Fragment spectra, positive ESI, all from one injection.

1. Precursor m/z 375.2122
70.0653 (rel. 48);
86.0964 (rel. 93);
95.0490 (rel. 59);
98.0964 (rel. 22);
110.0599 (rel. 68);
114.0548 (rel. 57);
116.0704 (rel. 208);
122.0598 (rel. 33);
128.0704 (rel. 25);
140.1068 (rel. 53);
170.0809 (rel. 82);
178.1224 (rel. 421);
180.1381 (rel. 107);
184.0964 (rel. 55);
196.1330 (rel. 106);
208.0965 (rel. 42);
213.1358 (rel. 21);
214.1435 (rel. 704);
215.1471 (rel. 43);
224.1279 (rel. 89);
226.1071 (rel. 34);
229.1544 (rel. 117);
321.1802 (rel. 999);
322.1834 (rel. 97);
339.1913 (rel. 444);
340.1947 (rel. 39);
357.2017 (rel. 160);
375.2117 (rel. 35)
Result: C17H31N2O7+; most likely C17H30N2O7 as [M+H]+. No structure assigned. Class: Carboxylic acids and derivatives. Confidence 0.96. Retention 87 s.
Peaks:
375.2117 C17H31N2O7+ precursor
357.2017 C17H29N2O6+
339.1913 C17H27N2O5+
321.1802 C17H25N2O4+
229.1544 C11H21N2O3+
224.1279 C12H18NO3+
214.1435 C11H20NO3+
196.1330 C11H18NO2+
184.0964 C9H14NO3+
180.1381 C11H18NO+
178.1224 C11H16NO+
170.0809 C8H12NO3+
140.1068 C8H14NO+
116.0704 C5H10NO2+
114.0548 C5H8NO2+
110.0599 C6H8NO+
95.0490 C6H7O+
86.0964 C5H12N+
70.0653 C4H8N+

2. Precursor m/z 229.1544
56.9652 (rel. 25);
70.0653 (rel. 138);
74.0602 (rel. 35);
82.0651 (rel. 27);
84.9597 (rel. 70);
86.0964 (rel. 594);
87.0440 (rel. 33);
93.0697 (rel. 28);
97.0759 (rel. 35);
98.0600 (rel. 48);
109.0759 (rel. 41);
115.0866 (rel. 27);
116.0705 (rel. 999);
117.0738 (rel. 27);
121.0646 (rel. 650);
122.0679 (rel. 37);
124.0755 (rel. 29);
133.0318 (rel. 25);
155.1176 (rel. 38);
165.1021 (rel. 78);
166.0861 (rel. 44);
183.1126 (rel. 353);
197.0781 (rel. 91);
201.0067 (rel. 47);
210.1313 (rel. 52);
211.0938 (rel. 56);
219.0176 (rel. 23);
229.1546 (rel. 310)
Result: C11H21N2O3+; most likely C11H20N2O3 as [M+H]+. No structure assigned. Class: Carboxylic acids and derivatives. Confidence 0.96. Retention 67 s.
Peaks:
229.1546 C11H21N2O3+ precursor
183.1126 C9H15N2O2+
166.0861 C9H12NO2+
165.1021 C9H13N2O+
121.0646 C8H9O+
116.0705 C5H10NO2+
109.0759 C6H9N2+
98.0600 C5H8NO+
86.0964 C5H12N+
70.0653 C4H8N+
Structure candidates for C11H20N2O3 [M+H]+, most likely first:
Leucylproline, CC(C)CC(N)C(=O)N1CCCC1C(=O)O (0.16)
H-Ile-Pro-OH, CCC(C)C(N)C(=O)N1CCCC1C(=O)O (0.09)
other (0.75)

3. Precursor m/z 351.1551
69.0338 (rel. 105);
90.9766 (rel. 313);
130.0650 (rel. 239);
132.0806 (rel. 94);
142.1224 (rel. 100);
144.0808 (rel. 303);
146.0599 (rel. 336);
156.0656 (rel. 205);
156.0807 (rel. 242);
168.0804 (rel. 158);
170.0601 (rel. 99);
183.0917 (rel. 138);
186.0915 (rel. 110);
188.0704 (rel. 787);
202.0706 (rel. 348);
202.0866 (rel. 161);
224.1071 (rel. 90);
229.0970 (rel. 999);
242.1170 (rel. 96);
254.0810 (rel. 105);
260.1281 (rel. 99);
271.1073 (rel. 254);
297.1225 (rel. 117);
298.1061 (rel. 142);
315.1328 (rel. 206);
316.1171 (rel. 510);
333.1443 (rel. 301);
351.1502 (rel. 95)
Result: C17H23N2O6+; most likely C17H22N2O6 as [M+H]+. No structure assigned. Confidence 0.99. Retention 107 s.
Peaks:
333.1443 C17H21N2O5+
316.1171 C17H18NO5+
315.1328 C17H19N2O4+
298.1061 C17H16NO4+
297.1225 C17H17N2O3+
271.1073 C15H15N2O3+
260.1281 C15H18NO3+
254.0810 C15H12NO3+
242.1170 C15H16NO2+
229.0970 C13H13N2O2+
224.1071 C15H14NO+
202.0866 C12H12NO2+
202.0706 C8H12NO5+
188.0704 C11H10NO2+
186.0915 C12H12NO+
183.0917 C12H11N2+
170.0601 C11H8NO+
168.0804 C12H10N+
156.0807 C11H10N+
156.0656 C7H10NO3+
146.0599 C9H8NO+
144.0808 C10H10N+
142.1224 C8H16NO+
132.0806 C9H10N+
130.0650 C9H8N+
69.0338 C4H5O+

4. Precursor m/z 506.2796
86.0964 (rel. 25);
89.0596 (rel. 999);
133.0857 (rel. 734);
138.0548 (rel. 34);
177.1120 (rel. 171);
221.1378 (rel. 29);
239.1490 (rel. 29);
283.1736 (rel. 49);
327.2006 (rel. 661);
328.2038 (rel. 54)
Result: C20H44NO13+; most likely C20H40O13 as [M+NH4]+. No structure assigned. Class: Organooxygen compounds. Confidence 0.96. Retention 98 s.
Peaks:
327.2006 C14H31O8+
283.1736 C12H27O7+
177.1120 C8H17O4+
89.0596 C4H9O2+
Structure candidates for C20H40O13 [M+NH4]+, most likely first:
OCCOCCOCCOCCOCCOCCOCCOC1OC(CO)C(O)C(O)C1O (in silico) (0.20)
other (0.80)

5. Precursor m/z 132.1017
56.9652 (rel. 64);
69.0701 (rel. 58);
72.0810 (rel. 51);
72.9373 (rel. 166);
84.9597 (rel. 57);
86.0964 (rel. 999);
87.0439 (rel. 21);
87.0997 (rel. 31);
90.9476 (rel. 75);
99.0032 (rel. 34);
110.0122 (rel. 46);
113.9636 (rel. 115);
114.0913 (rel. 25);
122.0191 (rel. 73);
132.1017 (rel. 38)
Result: C6H14NO2+; most likely C6H13NO2 as [M+H]+. No structure assigned. Class: Carboxylic acids and derivatives. Confidence 0.98. Retention 84 s.
Peaks:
132.1017 C6H14NO2+ precursor
86.0964 C5H12N+
72.0810 C4H10N+
69.0701 C5H9+
Structure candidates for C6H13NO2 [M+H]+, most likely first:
Leucine, CC(C)CC(N)C(=O)O (0.25)
Isoleucine, CCC(C)C(N)C(=O)O (0.12)
Norleucine, CCCCC(N)C(=O)O (0.05)
other (0.58)

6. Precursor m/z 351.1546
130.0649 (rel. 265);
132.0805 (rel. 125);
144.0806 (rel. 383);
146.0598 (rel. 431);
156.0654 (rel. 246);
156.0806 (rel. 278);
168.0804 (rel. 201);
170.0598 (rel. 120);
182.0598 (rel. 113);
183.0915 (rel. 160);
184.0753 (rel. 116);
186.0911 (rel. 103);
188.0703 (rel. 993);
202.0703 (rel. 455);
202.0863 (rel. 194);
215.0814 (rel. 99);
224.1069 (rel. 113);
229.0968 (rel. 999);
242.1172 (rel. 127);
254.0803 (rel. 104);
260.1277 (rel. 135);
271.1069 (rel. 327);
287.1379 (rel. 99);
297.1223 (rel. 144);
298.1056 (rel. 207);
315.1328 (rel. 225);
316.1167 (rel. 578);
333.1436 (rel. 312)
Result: Ion formula C17H23N2O6+; adduct and structure open. Confidence 0.99. Retention 76 s.
Peaks:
333.1436 C17H21N2O5+
316.1167 C17H18NO5+
315.1328 C17H19N2O4+
298.1056 C17H16NO4+
297.1223 C17H17N2O3+
287.1379 C16H19N2O3+
271.1069 C15H15N2O3+
260.1277 C15H18NO3+
254.0803 C15H12NO3+
242.1172 C15H16NO2+
229.0968 C13H13N2O2+
224.1069 C15H14NO+
215.0814 C12H11N2O2+
202.0863 C12H12NO2+
202.0703 C8H12NO5+
188.0703 C11H10NO2+
186.0911 C12H12NO+
184.0753 C12H10NO+
183.0915 C12H11N2+
182.0598 C12H8NO+
170.0598 C11H8NO+
168.0804 C12H10N+
156.0806 C11H10N+
156.0654 C7H10NO3+
146.0598 C9H8NO+
144.0806 C10H10N+
132.0805 C9H10N+
130.0649 C9H8N+

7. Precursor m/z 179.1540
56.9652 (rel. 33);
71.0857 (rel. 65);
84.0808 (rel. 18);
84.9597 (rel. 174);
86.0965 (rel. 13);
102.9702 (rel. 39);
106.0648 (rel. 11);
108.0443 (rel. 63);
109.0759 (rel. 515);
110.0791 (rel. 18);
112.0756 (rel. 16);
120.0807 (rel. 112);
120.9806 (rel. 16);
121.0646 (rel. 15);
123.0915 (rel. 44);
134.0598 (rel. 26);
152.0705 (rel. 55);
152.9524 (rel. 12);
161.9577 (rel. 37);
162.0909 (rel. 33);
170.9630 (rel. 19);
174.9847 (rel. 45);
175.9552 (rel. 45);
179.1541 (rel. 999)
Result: Ion formula C11H19N2+; adduct and structure open. Confidence 0.99. Retention 94 s.
Peaks:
179.1541 C11H19N2+ precursor
123.0915 C7H11N2+
120.0807 C8H10N+
109.0759 C6H9N2+
71.0857 C5H11+

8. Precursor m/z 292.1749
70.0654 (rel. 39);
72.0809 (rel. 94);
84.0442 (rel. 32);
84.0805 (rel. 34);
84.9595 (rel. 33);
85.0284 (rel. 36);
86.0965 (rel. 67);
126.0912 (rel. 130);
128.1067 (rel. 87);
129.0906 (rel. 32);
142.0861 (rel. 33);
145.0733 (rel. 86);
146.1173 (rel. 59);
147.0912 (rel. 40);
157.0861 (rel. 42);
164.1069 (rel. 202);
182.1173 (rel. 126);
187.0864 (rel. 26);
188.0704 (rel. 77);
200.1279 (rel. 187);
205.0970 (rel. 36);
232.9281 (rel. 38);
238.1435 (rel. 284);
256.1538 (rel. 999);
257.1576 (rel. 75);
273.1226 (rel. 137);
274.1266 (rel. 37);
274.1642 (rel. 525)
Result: C13H26NO6+; most likely C13H25NO6 as [M+H]+. No structure assigned. Confidence 0.78. Retention 99 s.
Peaks:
274.1642 C13H24NO5+
256.1538 C13H22NO4+
238.1435 C13H20NO3+
200.1279 C10H18NO3+
182.1173 C10H16NO2+
164.1069 C10H14NO+
157.0861 C8H13O3+
146.1173 C7H16NO2+
128.1067 C7H14NO+
126.0912 C7H12NO+
86.0965 C5H12N+
72.0809 C4H10N+

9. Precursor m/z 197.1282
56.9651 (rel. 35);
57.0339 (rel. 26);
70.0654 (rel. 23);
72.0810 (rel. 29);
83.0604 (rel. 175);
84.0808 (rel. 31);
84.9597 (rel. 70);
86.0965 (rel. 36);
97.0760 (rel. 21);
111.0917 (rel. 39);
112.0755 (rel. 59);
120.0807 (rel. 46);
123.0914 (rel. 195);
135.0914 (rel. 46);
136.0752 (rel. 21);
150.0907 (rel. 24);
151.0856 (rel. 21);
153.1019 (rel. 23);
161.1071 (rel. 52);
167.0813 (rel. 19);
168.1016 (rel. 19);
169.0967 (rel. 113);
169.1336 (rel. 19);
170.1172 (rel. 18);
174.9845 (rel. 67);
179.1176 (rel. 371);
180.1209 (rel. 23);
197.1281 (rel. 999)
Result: Ion formula C10H17N2O2+; adduct and structure open. Confidence 1.00. Retention 67 s.
Peaks:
197.1281 C10H17N2O2+ precursor
179.1176 C10H15N2O+
170.1172 C9H16NO2+
169.1336 C9H17N2O+
169.0967 C8H13N2O2+
168.1016 C9H14NO2+
167.0813 C8H11N2O2+
161.1071 C10H13N2+
153.1019 C8H13N2O+
151.0856 C8H11N2O+
150.0907 C9H12NO+
136.0752 C8H10NO+
135.0914 C8H11N2+
123.0914 C7H11N2+
120.0807 C8H10N+
112.0755 C6H10NO+
111.0917 C6H11N2+
97.0760 C5H9N2+
86.0965 C5H12N+
84.0808 C5H10N+
83.0604 C4H7N2+
72.0810 C4H10N+
70.0654 C4H8N+
57.0339 C3H5O+

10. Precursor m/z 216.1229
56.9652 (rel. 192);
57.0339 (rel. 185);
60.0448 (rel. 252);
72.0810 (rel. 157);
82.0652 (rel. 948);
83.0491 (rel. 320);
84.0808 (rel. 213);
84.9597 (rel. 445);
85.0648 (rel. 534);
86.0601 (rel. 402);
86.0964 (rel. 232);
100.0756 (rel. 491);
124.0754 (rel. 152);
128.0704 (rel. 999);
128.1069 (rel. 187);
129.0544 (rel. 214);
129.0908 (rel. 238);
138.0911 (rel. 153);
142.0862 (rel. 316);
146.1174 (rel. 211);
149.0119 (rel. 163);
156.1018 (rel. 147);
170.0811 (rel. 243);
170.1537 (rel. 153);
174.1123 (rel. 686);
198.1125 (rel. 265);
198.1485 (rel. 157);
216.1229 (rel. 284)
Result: Ion formula C10H18NO4+; adduct and structure open. Class: Carboxylic acids and derivatives. Confidence 1.00. Retention 78 s.
Peaks:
216.1229 C10H18NO4+ precursor
198.1125 C10H16NO3+
174.1123 C8H16NO3+
170.0811 C8H12NO3+
156.1018 C8H14NO2+
146.1174 C7H16NO2+
142.0862 C7H12NO2+
138.0911 C8H12NO+
129.0908 C7H13O2+
129.0544 C6H9O3+
128.1069 C7H14NO+
128.0704 C6H10NO2+
124.0754 C7H10NO+
100.0756 C5H10NO+
86.0964 C5H12N+
86.0601 C4H8NO+
85.0648 C5H9O+
84.0808 C5H10N+
83.0491 C5H7O+
82.0652 C5H8N+
72.0810 C4H10N+
60.0448 C2H6NO+
57.0339 C3H5O+

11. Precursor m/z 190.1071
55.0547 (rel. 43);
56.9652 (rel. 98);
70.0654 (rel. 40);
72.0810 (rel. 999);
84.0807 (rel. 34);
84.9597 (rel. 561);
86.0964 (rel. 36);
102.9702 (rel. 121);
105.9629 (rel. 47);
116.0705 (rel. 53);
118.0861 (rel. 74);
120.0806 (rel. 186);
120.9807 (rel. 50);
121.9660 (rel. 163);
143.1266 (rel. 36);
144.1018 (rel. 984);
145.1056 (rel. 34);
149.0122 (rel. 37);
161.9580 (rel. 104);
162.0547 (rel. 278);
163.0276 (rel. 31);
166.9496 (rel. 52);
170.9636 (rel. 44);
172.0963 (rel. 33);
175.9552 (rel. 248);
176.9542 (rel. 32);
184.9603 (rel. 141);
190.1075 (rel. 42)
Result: Ion formula C8H16NO4+; adduct and structure open. Class: Carboxylic acids and derivatives. Confidence 1.00. Retention 78 s.
Peaks:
190.1075 C8H16NO4+ precursor
144.1018 C7H14NO2+
118.0861 C5H12NO2+
116.0705 C5H10NO2+
72.0810 C4H10N+
55.0547 C4H7+

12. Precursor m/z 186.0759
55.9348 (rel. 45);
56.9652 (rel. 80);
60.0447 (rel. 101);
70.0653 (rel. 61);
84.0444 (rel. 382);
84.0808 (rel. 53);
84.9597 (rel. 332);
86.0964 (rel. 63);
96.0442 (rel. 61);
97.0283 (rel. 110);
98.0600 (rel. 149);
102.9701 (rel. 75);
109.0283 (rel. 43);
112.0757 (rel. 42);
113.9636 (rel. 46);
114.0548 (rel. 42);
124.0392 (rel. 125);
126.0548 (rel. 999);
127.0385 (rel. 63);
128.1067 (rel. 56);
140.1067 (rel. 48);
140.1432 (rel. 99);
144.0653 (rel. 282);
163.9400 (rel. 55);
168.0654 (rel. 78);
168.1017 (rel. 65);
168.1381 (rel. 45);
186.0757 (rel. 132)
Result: Ion formula C8H12NO4+; adduct and structure open. Confidence 1.00. Retention 73 s.
Peaks:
186.0757 C8H12NO4+ precursor
168.0654 C8H10NO3+
144.0653 C6H10NO3+
127.0385 C6H7O3+
126.0548 C6H8NO2+
124.0392 C6H6NO2+
114.0548 C5H8NO2+
112.0757 C6H10NO+
109.0283 C6H5O2+
98.0600 C5H8NO+
97.0283 C5H5O2+
96.0442 C5H6NO+
86.0964 C5H12N+
84.0808 C5H10N+
84.0444 C4H6NO+
70.0653 C4H8N+
60.0447 C2H6NO+
Structure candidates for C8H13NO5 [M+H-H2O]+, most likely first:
CC(=O)NC1C2OCC(O2)C(O)C1O (0.17)
other (0.83)

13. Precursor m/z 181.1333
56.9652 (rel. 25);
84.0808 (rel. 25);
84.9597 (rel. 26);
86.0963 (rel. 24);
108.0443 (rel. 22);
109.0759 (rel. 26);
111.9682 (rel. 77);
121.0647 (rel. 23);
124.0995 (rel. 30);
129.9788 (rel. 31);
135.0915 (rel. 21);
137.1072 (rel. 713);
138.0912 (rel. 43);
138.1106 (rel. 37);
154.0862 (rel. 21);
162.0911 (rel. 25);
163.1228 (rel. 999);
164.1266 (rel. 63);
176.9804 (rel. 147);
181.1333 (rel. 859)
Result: Ion formula C10H17N2O+; adduct and structure open. Confidence 0.99. Retention 101 s.
Peaks:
181.1333 C10H17N2O+ precursor
163.1228 C10H15N2+
138.0912 C8H12NO+
137.1072 C8H13N2+

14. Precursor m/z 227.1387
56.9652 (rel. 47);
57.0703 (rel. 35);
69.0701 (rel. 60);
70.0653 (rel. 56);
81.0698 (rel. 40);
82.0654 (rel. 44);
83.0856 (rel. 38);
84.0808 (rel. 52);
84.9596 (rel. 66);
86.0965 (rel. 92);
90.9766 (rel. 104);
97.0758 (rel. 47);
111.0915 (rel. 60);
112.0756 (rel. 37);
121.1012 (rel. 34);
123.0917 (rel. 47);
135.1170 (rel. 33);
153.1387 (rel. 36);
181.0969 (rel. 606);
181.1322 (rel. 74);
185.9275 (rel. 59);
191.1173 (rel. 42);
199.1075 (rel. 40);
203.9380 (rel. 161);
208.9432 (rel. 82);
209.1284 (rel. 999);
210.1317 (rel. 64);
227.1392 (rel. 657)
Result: Ion formula C11H19N2O3+; adduct and structure open. Confidence 0.97. Retention 77 s.
Peaks:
227.1392 C11H19N2O3+ precursor
209.1284 C11H17N2O2+
199.1075 C9H15N2O3+
191.1173 C11H15N2O+
181.0969 C9H13N2O2+
123.0917 C7H11N2+
111.0915 C6H11N2+
97.0758 C5H9N2+
86.0965 C5H12N+
84.0808 C5H10N+
82.0654 C5H8N+
70.0653 C4H8N+
69.0701 C5H9+

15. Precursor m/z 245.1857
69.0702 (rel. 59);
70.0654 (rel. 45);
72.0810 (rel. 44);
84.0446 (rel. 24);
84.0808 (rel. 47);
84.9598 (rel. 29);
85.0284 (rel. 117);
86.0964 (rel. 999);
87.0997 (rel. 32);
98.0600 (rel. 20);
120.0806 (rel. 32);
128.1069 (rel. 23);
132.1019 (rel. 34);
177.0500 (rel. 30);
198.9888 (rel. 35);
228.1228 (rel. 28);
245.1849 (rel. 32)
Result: Formula C12H24N2O3, ion [M+H]+. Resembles Leucylleucine (CC(C)CC(N)C(O)=NC(CC(C)C)C(=O)O) but not peak for peak; possibly an isomer. Alternative with the same formula: H-Leu-Ile-OH (CCC(C)C(NC(=O)C(N)CC(C)C)C(=O)O). Class: Organic acids and derivatives > Carboxylic acids and derivatives. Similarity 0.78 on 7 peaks. Retention 103 s.
Peaks:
245.1849 C12H25N2O3+ precursor
132.1019 C6H14NO2+
120.0806 C8H10N+
86.0964 C5H12N+
84.0808 C5H10N+
72.0810 C4H10N+
70.0654 C4H8N+

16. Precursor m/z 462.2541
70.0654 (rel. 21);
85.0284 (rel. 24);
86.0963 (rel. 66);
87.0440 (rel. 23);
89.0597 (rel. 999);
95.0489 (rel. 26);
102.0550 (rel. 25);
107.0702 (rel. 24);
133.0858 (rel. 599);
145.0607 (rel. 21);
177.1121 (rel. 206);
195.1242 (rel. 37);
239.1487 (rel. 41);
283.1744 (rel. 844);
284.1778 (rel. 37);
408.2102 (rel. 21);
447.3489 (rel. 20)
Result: C18H40NO12+; most likely C18H36O12 as [M+NH4]+. No structure assigned. Class: Organooxygen compounds. Confidence 0.98. Retention 63 s.
Peaks:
283.1744 C12H27O7+
239.1487 C10H23O6+
177.1121 C8H17O4+
89.0597 C4H9O2+
Structure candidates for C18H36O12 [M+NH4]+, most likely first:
OCCOCCOCCOCCOCCOCCOC1OC(CO)C(O)C(O)C1O (in silico) (0.20)
other (0.80)

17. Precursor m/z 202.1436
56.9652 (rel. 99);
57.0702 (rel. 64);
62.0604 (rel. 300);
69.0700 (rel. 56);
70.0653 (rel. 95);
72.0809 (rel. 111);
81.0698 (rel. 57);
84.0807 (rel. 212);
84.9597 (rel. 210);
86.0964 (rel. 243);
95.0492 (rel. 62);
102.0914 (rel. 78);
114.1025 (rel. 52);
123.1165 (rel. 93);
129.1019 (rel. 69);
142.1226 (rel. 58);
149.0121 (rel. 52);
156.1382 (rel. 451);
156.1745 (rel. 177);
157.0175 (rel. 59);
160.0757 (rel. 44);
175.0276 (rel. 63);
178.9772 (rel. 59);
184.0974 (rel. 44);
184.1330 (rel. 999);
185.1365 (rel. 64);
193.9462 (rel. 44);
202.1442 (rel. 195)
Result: C10H20NO3+; most likely C10H19NO3 as [M+H]+. No structure assigned. Class: Carboxylic acids and derivatives. Confidence 0.91. Retention 116 s.
Peaks:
202.1442 C10H20NO3+ precursor
184.1330 C10H18NO2+
156.1382 C9H18NO+
142.1226 C8H16NO+
123.1165 C9H15+
102.0914 C5H12NO+
95.0492 C6H7O+
86.0964 C5H12N+
84.0807 C5H10N+
81.0698 C6H9+
72.0809 C4H10N+
70.0653 C4H8N+
69.0700 C5H9+
62.0604 C2H8NO+
57.0702 C4H9+

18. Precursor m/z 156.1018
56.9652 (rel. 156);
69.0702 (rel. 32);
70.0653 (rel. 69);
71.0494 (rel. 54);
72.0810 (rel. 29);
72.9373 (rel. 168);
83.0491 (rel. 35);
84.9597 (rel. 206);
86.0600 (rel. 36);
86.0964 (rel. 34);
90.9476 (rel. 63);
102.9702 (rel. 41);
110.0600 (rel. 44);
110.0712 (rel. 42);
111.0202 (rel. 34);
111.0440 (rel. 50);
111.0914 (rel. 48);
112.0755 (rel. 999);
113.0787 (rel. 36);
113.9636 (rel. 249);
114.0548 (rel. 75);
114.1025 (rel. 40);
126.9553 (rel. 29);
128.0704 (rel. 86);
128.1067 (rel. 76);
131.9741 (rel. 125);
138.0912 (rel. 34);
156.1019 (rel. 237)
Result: Ion formula C8H14NO2+; adduct and structure open. Confidence 0.99. Retention 90 s.
Peaks:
156.1019 C8H14NO2+ precursor
128.1067 C7H14NO+
128.0704 C6H10NO2+
114.0548 C5H8NO2+
112.0755 C6H10NO+
111.0440 C6H7O2+
110.0600 C6H8NO+
71.0494 C4H7O+
70.0653 C4H8N+

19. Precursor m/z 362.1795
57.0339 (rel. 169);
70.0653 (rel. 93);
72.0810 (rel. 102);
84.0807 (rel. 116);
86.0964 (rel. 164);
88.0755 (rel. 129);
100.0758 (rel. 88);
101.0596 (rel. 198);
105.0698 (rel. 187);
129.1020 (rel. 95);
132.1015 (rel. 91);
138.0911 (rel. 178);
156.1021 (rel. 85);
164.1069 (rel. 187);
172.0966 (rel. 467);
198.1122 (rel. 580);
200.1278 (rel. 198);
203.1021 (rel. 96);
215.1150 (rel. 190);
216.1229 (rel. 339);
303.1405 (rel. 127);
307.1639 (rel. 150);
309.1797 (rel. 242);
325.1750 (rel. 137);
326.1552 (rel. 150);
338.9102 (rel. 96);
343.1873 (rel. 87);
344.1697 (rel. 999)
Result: C16H28NO8+; most likely C16H27NO8 as [M+H]+. No structure assigned. Confidence 0.75. Retention 64 s.
Peaks:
344.1697 C16H26NO7+
216.1229 C10H18NO4+
200.1278 C10H18NO3+
198.1122 C10H16NO3+
172.0966 C8H14NO3+
164.1069 C10H14NO+
156.1021 C8H14NO2+
138.0911 C8H12NO+
132.1015 C6H14NO2+
105.0698 C8H9+
101.0596 C5H9O2+
100.0758 C5H10NO+
88.0755 C4H10NO+
86.0964 C5H12N+
84.0807 C5H10N+
72.0810 C4H10N+
70.0653 C4H8N+
57.0339 C3H5O+

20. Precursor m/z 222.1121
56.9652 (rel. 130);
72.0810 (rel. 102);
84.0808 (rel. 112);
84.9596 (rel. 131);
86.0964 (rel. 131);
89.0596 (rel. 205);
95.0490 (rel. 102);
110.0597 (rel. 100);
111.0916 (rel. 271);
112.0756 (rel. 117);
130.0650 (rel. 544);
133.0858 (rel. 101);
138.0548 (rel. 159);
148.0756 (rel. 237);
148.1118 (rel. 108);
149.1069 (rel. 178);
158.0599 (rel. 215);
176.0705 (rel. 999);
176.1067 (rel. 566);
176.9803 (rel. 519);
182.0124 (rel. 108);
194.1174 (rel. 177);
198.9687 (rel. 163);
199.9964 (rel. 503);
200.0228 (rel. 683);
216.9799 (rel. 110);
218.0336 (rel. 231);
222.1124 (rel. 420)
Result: Ion formula C12H16NO3+; adduct and structure open. Confidence 0.94. Retention 118 s.
Peaks:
222.1124 C12H16NO3+ precursor
194.1174 C11H16NO2+
176.1067 C11H14NO+
176.0705 C10H10NO2+
158.0599 C10H8NO+
148.1118 C10H14N+
148.0756 C9H10NO+
138.0548 C7H8NO2+
130.0650 C9H8N+
112.0756 C6H10NO+
110.0597 C6H8NO+
95.0490 C6H7O+
86.0964 C5H12N+
84.0808 C5H10N+
72.0810 C4H10N+

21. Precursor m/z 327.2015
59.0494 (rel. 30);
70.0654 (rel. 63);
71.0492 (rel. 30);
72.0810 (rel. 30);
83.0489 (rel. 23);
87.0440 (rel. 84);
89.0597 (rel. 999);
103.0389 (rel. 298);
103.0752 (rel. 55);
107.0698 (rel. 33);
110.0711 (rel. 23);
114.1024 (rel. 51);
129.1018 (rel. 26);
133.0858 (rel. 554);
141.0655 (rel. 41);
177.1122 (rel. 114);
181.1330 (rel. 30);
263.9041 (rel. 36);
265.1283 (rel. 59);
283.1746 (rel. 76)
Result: Ion formula C14H31O8+; adduct and structure open. Class: Organooxygen compounds. Confidence 1.00. Retention 98 s.
Peaks:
283.1746 C12H27O7+
265.1283 C11H21O7+
177.1122 C8H17O4+
103.0752 C5H11O2+
103.0389 C4H7O3+
89.0597 C4H9O2+
87.0440 C4H7O2+

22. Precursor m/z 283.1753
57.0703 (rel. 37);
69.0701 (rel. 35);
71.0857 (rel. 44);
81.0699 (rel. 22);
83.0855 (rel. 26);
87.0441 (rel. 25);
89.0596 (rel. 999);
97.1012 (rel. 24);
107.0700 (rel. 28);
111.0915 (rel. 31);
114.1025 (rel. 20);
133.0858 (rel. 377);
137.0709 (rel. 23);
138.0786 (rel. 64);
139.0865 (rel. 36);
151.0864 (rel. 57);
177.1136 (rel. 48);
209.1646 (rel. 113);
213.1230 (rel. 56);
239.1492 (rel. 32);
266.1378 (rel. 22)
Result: Ion formula C12H27O7+; adduct and structure open. Class: Organooxygen compounds. Confidence 1.00. Retention 67 s.
Peaks:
89.0596 C4H9O2+
71.0857 C5H11+

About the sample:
Organism or sample type: Homo sapiens
MS platform: Q Exactive
Study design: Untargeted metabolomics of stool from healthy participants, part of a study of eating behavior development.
Extract: ethanol-water (9:1)
Clinical group: healthy
Method: C18 RP-UHPLC, Q Exactive, positive mode
Material: stool
Study: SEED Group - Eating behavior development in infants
